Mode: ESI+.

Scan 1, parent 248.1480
60.081, 11 (C3H10N+ (loss of C8H12O5)) / 85.028, 50 (C4H5O2+ (loss of C7H17NO3)) / 86.096, 67 (C5H12N+ (loss of C6H10O5)) / 87.100, 56 / 103.039, 10 (C4H7O3+ (loss of C7H15NO2)) / 145.050, 6 (C6H9O4+ (loss of C5H13NO)) / 184.116, 11 / 189.076, 19 (C8H13O5+ (loss of C3H9N)) /
230.122, 7 / 248.149, 100 (C11H22NO5+ (precursor))
Assignment: CAR 4:0;O, C11H21NO5, [M+H]+; acylcarnitine by its class-specific fragments. RT = 4.6 min

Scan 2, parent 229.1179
60.081, 4 (C3H10N+ (loss of C7H7NO4)) / 70.065, 6 (C4H8N+ (loss of C6H9NO4)) / 72.081, 47 (C4H10N+ (loss of C6H7NO4)) / 84.044, 39 (C4H6NO+ (loss of C6H11NO3)) / 118.086, 58 (C5H12NO2+ (loss of C5H5NO2)) / 142.086, 14 (C7H12NO2+ (loss of C3H5NO2)) / 144.961, 4 / 155.118, 5 (C8H15N2O+ (loss of C2H2O3)) /
183.113, 100 (C9H15N2O2+ (loss of CH2O2)) / 229.117, 16 (C10H17N2O4+ (precursor))
Assignment: Ion formula C10H17N2O4+; adduct and structure open. Likely class: Carboxylic acids and derivatives. Estimated probability 1.00. RT = 4.6 min

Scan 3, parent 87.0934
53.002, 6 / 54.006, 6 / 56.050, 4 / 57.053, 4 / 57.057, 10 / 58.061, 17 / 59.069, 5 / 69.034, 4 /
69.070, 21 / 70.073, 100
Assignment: Unknown. RT = 4.6 min

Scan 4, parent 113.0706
57.034, 6 (C3H5O+ (loss of C2H4N2)) / 67.018, 7 (C4H3O+ (loss of CH6N2)) / 67.054, 5 / 70.029, 100 (C3H4NO+ (loss of C2H5N)) / 70.065, 22 (C4H8N+ (loss of HNCO)) / 95.013, 7 / 95.024, 8 / 96.008, 57 /
96.064, 7 / 113.071, 11 (C5H9N2O+ (precursor))
Assignment: Ion formula C5H9N2O+; adduct and structure open. Estimated probability 0.99. RT = 5.0 min.
Candidates for C5H8N2O [M+H]+, with the chance of each: 4,5-dimethyl-1,5-dihydroimidazol-2-one, CC1=NC(=O)NC1C 14% | 4-methyl-5,6-dihydro-1H-pyrimidin-2-one, CC1=NC(=O)NCC1 11% | 2,4-dimethyl-1,2-dihydroimidazol-5-one, CC1=NC(C)NC1=O 8% | 2-methyl-2,3-dihydro-1H-pyrimidin-4-one, CC1NC=CC(=O)N1 6% | not listed 61%

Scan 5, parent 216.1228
84.960, 4 / 86.096, 4 (C5H12N+ (loss of C5H6O4)) / 93.057, 12 (C6H7N+•) / 135.067, 3 (C8H9NO+•) / 136.076, 6 (C8H10NO+ (loss of C2H8O3)) / 144.102, 25 (C7H14NO2+ (loss of C3H4O2)) / 198.112, 6 (C10H16NO3+ (loss of H2O)) / 206.069, 7 /
216.123, 100 (C10H18NO4+ (precursor))
Assignment: Tentative composition C10H18NO4+. Estimated probability 0.81. RT = 5.1 min.
Candidates for C10H17NO4 [M+H]+, with the chance of each: 2-(butylcarbamoyloxy)ethyl prop-2-enoate, C=CC(=O)OCCOC(=O)NCCCC 12% | CCC(C)C1NC(=O)C(C(C)O)OC1=O 3% | not listed 85%

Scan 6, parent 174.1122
72.044, 6 (C3H6NO+ (loss of C5H10O2)) / 86.096, 6 (C5H12N+ (loss of C3H4O3)) / 100.112, 4 / 116.007, 44 / 118.050, 7 (C4H8NO3+ (loss of C4H8)) / 128.107, 100 (C7H14NO+ (loss of CH2O2)) / 136.076, 8 / 146.048, 3 /
157.023, 11 / 174.112, 11 (C8H16NO3+ (precursor))
Assignment: Ion formula C8H16NO3+; adduct and structure open. Likely class: Carboxylic acids and derivatives. Estimated probability 1.00. RT = 5.2 min.
Candidates for C8H15NO3 [M+H]+, with the chance of each: CC(C)CC(NCC=O)C(=O)O (in silico) 14% | not listed 86%

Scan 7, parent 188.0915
60.044, 1 / 70.065, 100 (C4H8N+ (loss of C4H6O4)) / 101.071, 2 / 115.001, 1 / 116.070, 23 (C5H10NO2+ (loss of C3H4O2)) / 142.122, 5 / 167.055, 2 / 170.081, 2 /
188.091, 55 (C8H14NO4+ (precursor))
Assignment: Tentative composition C8H14NO4+. Likely class: Carboxylic acids and derivatives. Estimated probability 0.78. RT = 5.3 min

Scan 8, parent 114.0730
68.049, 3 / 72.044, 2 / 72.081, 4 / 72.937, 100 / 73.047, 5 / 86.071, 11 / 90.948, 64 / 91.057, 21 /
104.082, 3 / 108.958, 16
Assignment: Unknown. RT = 5.4 min

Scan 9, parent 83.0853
53.039, 3 / 55.055, 100 (C4H7+ (loss of C2H4)) / 56.050, 3 / 71.029, 4
Assignment: Ion formula C6H11+; adduct and structure open. Estimated probability 0.99. RT = 5.5 min

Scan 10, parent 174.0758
56.050, 35 (C3H6N+ (loss of C4H6O4)) / 72.044, 4 (C3H6NO+ (loss of C4H6O3)) / 74.060, 32 (C3H8NO+ (loss of C4H4O3)) / 84.044, 30 (C4H6NO+ (loss of C3H6O3)) / 102.055, 33 (C4H8NO2+ (loss of C3H4O2)) / 116.008, 9 / 128.071, 14 (C6H10NO2+ (loss of CH2O2)) / 128.107, 34 /
156.065, 6 (C7H10NO3+ (loss of H2O)) / 174.076, 100 (C7H12NO4+ (precursor))
Assignment: Ion formula C7H12NO4+; adduct and structure open. Likely class: Carboxylic acids and derivatives. Estimated probability 0.99. RT = 5.6 min.
Candidates for C7H13NO5 [M+H-H2O]+, with the chance of each: N-lactoylthreonine, CC(O)C(=O)NC(C(=O)O)C(C)O 5% | 2-amino-3-(2-hydroxypropanoyloxy)butanoic acid, CC(O)C(=O)OC(C)C(N)C(=O)O 4% | 2-[(2S,3R)-2-amino-3-hydroxybutanoyl]oxypropanoic acid, CC(OC(=O)C(N)C(C)O)C(=O)O 3% | not listed 88%

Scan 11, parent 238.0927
76.040, 3 / 178.072, 16 (C7H8N5O+ (loss of C2H4O2)) / 192.088, 12 (C8H10N5O+ (loss of CH2O2)) / 194.067, 23 (C7H8N5O2+ (loss of C2H4O)) / 202.072, 4 (C9H8N5O+ (loss of 2 H2O)) / 220.083, 51 (C9H10N5O2+ (loss of H2O)) / 238.093, 100 (C9H12N5O3+ (precursor))
Assignment: C9H11N5O3, seen as [M+H]+. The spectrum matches Biopterin, CC(O)C(O)c1cnc2[nH]c(N)nc(=O)c2n1 (MSI level 2). Belongs to Organoheterocyclic compounds / Pteridines and derivatives. RT = 5.7 min

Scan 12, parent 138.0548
69.034, 11 (C4H5O+ (loss of C3H3NO)) / 81.070, 10 / 82.073, 13 / 96.044, 38 (C5H6NO+ (loss of C2H2O)) / 96.089, 23 / 110.060, 13 (C6H8NO+ (loss of CO)) / 114.971, 10 / 121.028, 27 (C7H5O2+ (loss of NH3)) /
121.065, 14 / 138.056, 100 (C7H8NO2+ (precursor))
Assignment: Ion formula C7H8NO2+; adduct and structure open. Estimated probability 0.95. RT = 5.8 min

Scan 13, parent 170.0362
92.050, 3 (C6H6N+ (loss of C2H3ClO)) / 106.065, 6 (C7H8N+ (loss of CHClO)) / 114.055, 4 / 124.075, 3 / 126.091, 4 / 128.951, 4 / 134.060, 66 (C8H8NO+ (loss of HCl)) / 135.067, 8 (C8H9NO+•) /
152.071, 3 / 170.036, 100 (C8H9ClNO+ (precursor))
Assignment: Ion formula C8H9ClNO+; adduct and structure open. May be an in-source fragment. Estimated probability 1.00. RT = 5.9 min

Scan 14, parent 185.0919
77.975, 4 / 107.060, 30 (C6H7N2+ (loss of C2H6O3)) / 115.050, 6 (C4H7N2O2+ (loss of C4H6O)) / 121.076, 24 (C7H9N2+ (loss of CH2O2 + H2O)) / 123.055, 8 (C6H7N2O+ (loss of C2H6O2)) / 126.091, 8 (C7H12NO+ (loss of CHNO2)) / 137.070, 10 (C7H9N2O+ (loss of CH4O2)) / 149.071, 100 (C8H9N2O+ (loss of 2 H2O)) /
167.081, 71 (C8H11N2O2+ (loss of H2O)) / 185.092, 93 (C8H13N2O3+ (precursor))
Assignment: Likely formula C8H12N2O3 ([M+H]+, ion C8H13N2O3+). Likely class: Diazines. Estimated probability 0.96. RT = 6.0 min.
Candidates for C8H12N2O3 [M+H]+, with the chance of each: 4-pyrazin-2-ylbutane-1,2,3-triol, OCC(O)C(O)Cc1cnccn1 19% | 3-[3-(hydroxymethyl)pyrazin-2-yl]propane-1,2-diol, OCc1nccnc1CC(O)CO 18% | not listed 63%

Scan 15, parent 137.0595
57.070, 12 / 67.054, 8 (C5H7+ (loss of C3H2O2)) / 69.070, 8 / 81.070, 100 (C6H9+ (loss of C2O2)) / 90.947, 8 / 91.054, 37 (C7H7+ (loss of CH2O2)) / 95.085, 97 / 109.101, 5 /
119.049, 30 (C8H7O+ (loss of H2O)) / 137.060, 62 (C8H9O2+ (precursor))
Assignment: Ion formula C8H9O2+; adduct and structure open. Estimated probability 1.00. RT = 6.1 min

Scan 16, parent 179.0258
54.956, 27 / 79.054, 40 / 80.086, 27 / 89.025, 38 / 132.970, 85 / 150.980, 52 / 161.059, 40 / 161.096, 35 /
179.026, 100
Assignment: Unassigned. RT = 6.1 min

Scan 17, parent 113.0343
56.965, 3 / 57.034, 3 (C3H5O+ (loss of CN2O)) / 67.018, 3 / 67.054, 3 / 70.029, 28 (C3H4NO+ (loss of HNCO)) / 71.929, 4 / 71.940, 4 / 95.013, 5 /
96.008, 16 (C4H2NO2+ (loss of NH3)) / 113.034, 100 (C4H5N2O2+ (precursor))
Assignment: Likely formula C4H4N2O2 ([M+H]+, ion C4H5N2O2+). Estimated probability 0.97. RT = 6.1 min.
Candidates for C4H4N2O2 [M+H]+, with the chance of each: Uracil, O=c1cc[nH]c(=O)[nH]1 48% | not listed 52%

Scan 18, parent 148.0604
84.044, 100 (C4H6NO+ (loss of CH2O2 + H2O)) / 97.007, 5 / 102.055, 34 (C4H8NO2+ (loss of CH2O2)) / 120.024, 2 / 120.044, 3 / 129.953, 3 / 130.017, 2 / 130.029, 6 /
130.050, 31 (C5H8NO3+ (loss of H2O)) / 148.059, 10 (C5H10NO4+ (precursor))
Assignment: Best structure, with high confidence: glutamic acid, NC(CCC(=O)O)C(=O)O (C5H9NO4, [M+H]+). Likely class: Carboxylic acids and derivatives. Estimated probability 0.92. RT = 6.1 min.
Candidates for C5H9NO4 [M+H]+, with the chance of each: glutamic acid, NC(CCC(=O)O)C(=O)O 92% | not listed 8%

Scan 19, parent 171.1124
55.054, 4 / 72.044, 27 (C3H6NO+ (loss of C5H9NO)) / 72.081, 100 (C4H10N+ (loss of C4H5NO2)) / 83.085, 7 (C6H11+ (loss of C2H4N2O2)) / 89.071, 59 (C3H9N2O+ (loss of C5H6O)) / 100.076, 4 / 141.970, 2 / 142.087, 3 /
143.118, 33 (C7H15N2O+ (loss of CO)) / 171.112, 3 (C8H15N2O2+ (precursor))
Assignment: Ion formula C8H15N2O2+; adduct and structure open. Likely class: Carboxylic acids and derivatives. Estimated probability 1.00. RT = 6.3 min

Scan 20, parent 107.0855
53.039, 2 / 65.039, 8 (C5H5+ (loss of C3H6)) / 79.054, 20 (C6H7+ (loss of C2H4)) / 85.101, 2 / 91.054, 73 (C7H7+ (loss of CH4)) / 92.062, 4 / 95.049, 5 / 97.008, 12 /
105.070, 34 / 107.085, 100 (C8H11+ (precursor))
Assignment: Ion formula C8H11+; adduct and structure open. Estimated probability 1.00. RT = 6.5 min

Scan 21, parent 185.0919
60.045, 14 (C2H6NO+ (loss of C6H7NO2)) / 70.065, 58 (C4H8N+ (loss of C4H5NO3)) / 72.081, 14 (C4H10N+ (loss of C4H3NO3)) / 86.096, 18 (C5H12N+ (loss of C3HNO3)) / 125.071, 9 (C6H9N2O+ (loss of C2H4O2)) / 137.071, 5 (C7H9N2O+ (loss of CH4O2)) / 139.086, 8 (C7H11N2O+ (loss of CH2O2)) / 157.097, 23 (C7H13N2O2+ (loss of CO)) /
167.081, 11 (C8H11N2O2+ (loss of H2O)) / 185.092, 100 (C8H13N2O3+ (precursor))
Assignment: Ion formula C8H13N2O3+; adduct and structure open. Likely class: Carboxylic acids and derivatives. Estimated probability 1.00. RT = 6.5 min.
Candidates for C8H12N2O3 [M+H]+, with the chance of each: O=C1NC(CO)C(=O)N2CCCC12 47% | not listed 53%

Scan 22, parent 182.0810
56.050, 21 / 119.049, 12 (C8H7O+ (loss of CH5NO2)) / 123.044, 29 (C7H7O2+ (loss of C2H5NO)) / 136.042, 10 / 136.076, 100 (C8H10NO+ (loss of CH2O2)) / 139.982, 6 / 147.044, 18 (C9H7O2+ (loss of H2O + NH3)) / 163.940, 7 /
165.054, 56 (C9H9O3+ (loss of NH3)) / 182.080, 30 (C9H12NO3+ (precursor))
Assignment: Level 2: Tyrosine | C9H11NO3 | [M+H]+ | NC(Cc1ccc(O)cc1)C(=O)O. (Organic acids and derivatives / Carboxylic acids and derivatives). RT = 6.6 min

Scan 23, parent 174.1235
57.045, 12 (C2H5N2+ (loss of C5H11NO2)) / 70.065, 3 (C4H8N+ (loss of C3H8N2O2)) / 71.060, 11 (C3H7N2+ (loss of C4H9NO2)) / 87.044, 13 (C4H7O2+ (loss of C3H9N3)) / 104.070, 11 (C4H10NO2+ (loss of C3H6N2)) / 125.071, 3 (C6H9N2O+ (loss of CH7NO)) / 129.110, 2 / 143.081, 7 (C6H11N2O2+ (loss of CH5N)) /
157.108, 3 / 174.123, 100 (C7H16N3O2+ (precursor))
Assignment: Likely formula C7H15N3O2 ([M+H]+, ion C7H16N3O2+). Likely class: Carboxylic acids and derivatives. Estimated probability 0.97. RT = 6.6 min.
Candidates for C7H15N3O2 [M+H]+, with the chance of each: CN=C(NC)NCCCC(=O)O (in silico) 21% | not listed 79%

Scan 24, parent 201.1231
60.045, 22 (C2H6NO+ (loss of C7H11NO2)) / 72.081, 8 (C4H10N+ (loss of C5H7NO3)) / 86.096, 100 (C5H12N+ (loss of C4H5NO3)) / 87.055, 13 (C3H7N2O+ (loss of C6H10O2)) / 105.066, 5 (C3H9N2O2+ (loss of C6H8O)) / 128.107, 15 (C7H14NO+ (loss of C2H3NO2)) / 156.102, 9 (C8H14NO2+ (loss of CH3NO)) / 159.002, 4 /
173.128, 89 (C8H17N2O2+ (loss of CO)) / 183.112, 6 (C9H15N2O2+ (loss of H2O))
Assignment: Ion formula C9H17N2O3+; adduct and structure open. Likely class: Carboxylic acids and derivatives. May be an in-source fragment. Estimated probability 1.00. RT = 6.6 min

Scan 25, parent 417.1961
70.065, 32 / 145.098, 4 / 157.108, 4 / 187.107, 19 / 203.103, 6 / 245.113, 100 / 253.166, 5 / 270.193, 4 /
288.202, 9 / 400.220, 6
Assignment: Not annotated. RT = 6.7 min

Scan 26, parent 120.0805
56.050, 5 (C3H6N+ (loss of C5H4)) / 74.060, 8 / 78.930, 4 / 91.054, 3 (C7H7+ (loss of CH3N)) / 92.057, 3 / 93.070, 6 (C7H9+ (loss of HCN)) / 97.007, 6 / 102.055, 3 /
103.054, 19 (C8H7+ (loss of NH3)) / 120.081, 100 (C8H10N+ (precursor))
Assignment: Ion formula C8H10N+; adduct and structure open. Estimated probability 1.00. RT = 6.7 min

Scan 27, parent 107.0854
53.039, 2 / 65.039, 7 (C5H5+ (loss of C3H6)) / 67.054, 4 (C5H7+ (loss of C3H4)) / 79.054, 22 (C6H7+ (loss of C2H4)) / 84.081, 2 / 91.054, 72 (C7H7+ (loss of CH4)) / 92.062, 3 / 97.008, 6 /
105.070, 31 / 107.085, 100 (C8H11+ (precursor))
Assignment: Ion formula C8H11+; adduct and structure open. Estimated probability 1.00. RT = 6.9 min

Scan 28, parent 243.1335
70.065, 23 (C4H8N+ (loss of C7H11NO4)) / 84.044, 13 (C4H6NO+ (loss of C7H13NO3)) / 84.081, 14 (C5H10N+ (loss of C6H9NO4)) / 86.096, 100 (C5H12N+ (loss of C6H7NO4)) / 102.055, 10 (C4H8NO2+ (loss of C7H11NO2)) / 128.071, 15 (C6H10NO2+ (loss of C5H9NO2)) / 132.102, 20 (C6H14NO2+ (loss of C5H5NO2)) / 197.128, 19 (C10H17N2O2+ (loss of CH2O2)) /
215.139, 16 (C10H19N2O3+ (loss of CO)) / 243.132, 18 (C11H19N2O4+ (precursor))
Assignment: Likely formula C11H18N2O4 ([M+H]+, ion C11H19N2O4+). Likely class: Carboxylic acids and derivatives. Estimated probability 0.89. RT = 6.9 min.
Candidates for C11H18N2O4 [M+H]+, with the chance of each: CC(C)CC1NC(=O)C(CCC(=O)O)NC1=O 17% | not listed 83%

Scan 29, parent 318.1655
70.065, 4 / 86.096, 53 (C5H12N+) / 120.065, 3 / 147.076, 5 (C5H11N2O3+ (loss of C8H13NO3)) / 157.133, 100 (C8H17N2O+ (loss of C5H7NO5)) / 170.037, 15 (C11H6O2+•) / 171.040, 22 (C6H7N2O4+ (loss of C7H17NO2)) / 185.128, 26 (C9H17N2O2+ (loss of C4H7NO4)) /
247.129, 3 / 272.171, 5
Assignment: Likely formula C13H23N3O6 ([M+H]+, ion C13H24N3O6+). Estimated probability 0.96. RT = 7.0 min

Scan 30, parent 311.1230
84.044, 21 (C4H6NO+) / 86.096, 10 / 102.055, 9 (C4H8NO2+) / 120.081, 8 / 136.076, 50 (C8H10NO+ (loss of C6H9NO5)) / 165.054, 19 (C9H9O3+ (loss of C5H10N2O3)) / 182.081, 99 (C9H12NO3+ (loss of C5H7NO3)) / 214.127, 10 /
247.107, 100 (C13H15N2O3+ (loss of CH2O2 + H2O)) / 293.113, 55 (C14H17N2O5+ (loss of H2O))
Assignment: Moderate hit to alpha-Glutamyl-Tyrosine, NC(CCC(=O)O)C(O)=NC(Cc1ccc(O)cc1)C(=O)O; C14H18N2O6 as [M+H]+. The formula is firmer than the structure. (Organic acids and derivatives > Carboxylic acids and derivatives). RT = 7.1 min

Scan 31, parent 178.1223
58.065, 9 (C3H8N+ (loss of C8H8O)) / 59.073, 2 / 60.045, 16 (C2H6NO+ (loss of C9H10)) / 84.081, 2 (C5H10N+ (loss of C6H6O)) / 88.022, 8 / 91.054, 5 (C7H7+ (loss of C4H9NO)) / 119.049, 22 (C8H7O+ (loss of C3H9N)) / 160.060, 2 /
166.980, 1 / 178.122, 100 (C11H16NO+ (precursor))
Assignment: Ion formula C11H16NO+; adduct and structure open. Estimated probability 1.00. RT = 7.1 min.
Candidates for C11H16NO [M]+, with the chance of each: trimethyl(phenacyl)azanium, C[N+](C)(C)CC(=O)c1ccccc1 38% | (2-formylphenyl)methyl-trimethylazanium, C[N+](C)(C)Cc1ccccc1C=O 24% | (3-formylphenyl)methyl-trimethylazanium, C[N+](C)(C)Cc1cccc(C=O)c1 7% | [(E)-2-(4-hydroxyphenyl)ethenyl]-trimethylazanium, C[N+](C)(C)C=Cc1ccc(O)cc1 5% | (4-formylphenyl)methyl-trimethylazanium, C[N+](C)(C)Cc1ccc(C=O)cc1 3% | not listed 23%

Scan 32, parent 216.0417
72.081, 5 / 73.084, 3 / 116.070, 10 / 117.074, 9 / 153.010, 5 (C8H6ClO+ (loss of CH5NO2)) / 157.005, 16 (C7H6ClO2+ (loss of C2H5NO)) / 170.036, 100 (C8H9ClNO+ (loss of CH2O2)) / 181.005, 12 (C9H6ClO2+ (loss of H2O + NH3)) /
199.015, 29 (C9H8ClO3+ (loss of NH3)) / 216.042, 9 (C9H11ClNO3+ (precursor))
Assignment: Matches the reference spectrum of 3-Chlorotyrosine. Formula C9H10ClNO3, ion [M+H]+, structure NC(Cc1ccc(O)c(Cl)c1)C(=O)O. Compound class: Organic acids and derivatives > Carboxylic acids and derivatives. RT = 7.2 min

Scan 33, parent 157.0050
65.039, 4 (C5H5+ (loss of C2HClO2)) / 86.096, 3 / 93.033, 4 (C6H5O+ (loss of CHClO)) / 94.041, 12 (C6H6O+•) / 111.044, 15 / 121.039, 4 / 129.010, 100 (C6H6ClO+ (loss of CO)) / 157.005, 64 (C7H6ClO2+ (precursor))
Assignment: Ion formula C7H6ClO2+; adduct and structure open. May be an in-source fragment. Estimated probability 0.99. RT = 7.2 min

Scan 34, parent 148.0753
79.054, 22 (C6H7+ (loss of C3H3NO)) / 84.044, 15 (C4H6NO+ (loss of C5H4)) / 91.054, 48 (C7H7+ (loss of C2H3NO)) / 103.054, 83 (C8H7+ (loss of CH3NO)) / 106.065, 9 (C7H8N+ (loss of C2H2O)) / 107.049, 25 (C7H7O+ (loss of C2H3N)) / 120.081, 100 (C8H10N+ (loss of CO)) / 130.065, 6 (C9H8N+ (loss of H2O)) /
131.049, 29 (C9H7O+ (loss of NH3)) / 148.076, 16 (C9H10NO+ (precursor))
Assignment: Ion formula C9H10NO+; adduct and structure open. Estimated probability 1.00. RT = 7.3 min

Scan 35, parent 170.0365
70.065, 4 (C4H8N+ (loss of C4HClO)) / 71.068, 3 / 106.065, 9 (C7H8N+ (loss of CHClO)) / 125.015, 12 (C7H6Cl+ (loss of CH3NO)) / 128.951, 12 / 134.060, 26 (C8H8NO+ (loss of HCl)) / 135.068, 35 (C8H9NO+•) / 146.961, 13 /
153.010, 16 (C8H6ClO+ (loss of NH3)) / 170.036, 100 (C8H9ClNO+ (precursor))
Assignment: Ion formula C8H9ClNO+; adduct and structure open. May be an in-source fragment. Estimated probability 1.00. RT = 7.3 min

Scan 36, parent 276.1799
60.081, 12 (C3H10N+) / 69.070, 9 (C5H9+) / 85.028, 40 (C4H5O2+ (loss of C9H21NO3)) / 86.096, 5 (C5H12N+ (loss of C8H14O5)) / 97.065, 6 (C6H9O+ (loss of C7H17NO4)) / 115.075, 50 (C6H11O2+ (loss of C7H15NO3)) / 120.080, 4 (C8H10N+ (loss of C5H16O5)) / 129.102, 5 /
199.096, 11 (C10H15O4+ (loss of C3H11NO)) / 276.180, 100 (C13H26NO5+ (precursor))
Assignment: Fragments are those of a acylcarnitine. Mass fits CAR 6:0;O, C13H25NO5, as [M+H]+. The places of the oxygens and of any double bond are not determined. RT = 7.4 min

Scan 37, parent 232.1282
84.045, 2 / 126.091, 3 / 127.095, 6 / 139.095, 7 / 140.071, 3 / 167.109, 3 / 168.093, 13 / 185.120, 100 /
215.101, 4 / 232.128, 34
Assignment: No annotation. RT = 7.4 min

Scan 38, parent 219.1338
60.045, 94 (C2H6NO+ (loss of C7H13NO3)) / 86.096, 35 (C5H12N+ (loss of C4H7NO4)) / 87.055, 3 (C3H7N2O+ (loss of C6H12O3)) / 128.107, 1 (C7H14NO+ (loss of C2H5NO3)) / 132.102, 100 (C6H14NO2+ (loss of C3H5NO2)) / 173.128, 58 (C8H17N2O2+ (loss of CH2O2)) / 201.123, 12 (C9H17N2O3+ (loss of H2O)) / 219.133, 28 (C9H19N2O4+ (precursor))
Assignment: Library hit: Serylleucine; C9H18N2O4; [M+H]+; CC(C)CC(NC(=O)C(N)CO)C(=O)O. A positional isomer or stereoisomer could give the same spectrum. (Carboxylic acids and derivatives). RT = 7.4 min

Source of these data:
Species: Homo sapiens
Material: vaginal fluid
Method: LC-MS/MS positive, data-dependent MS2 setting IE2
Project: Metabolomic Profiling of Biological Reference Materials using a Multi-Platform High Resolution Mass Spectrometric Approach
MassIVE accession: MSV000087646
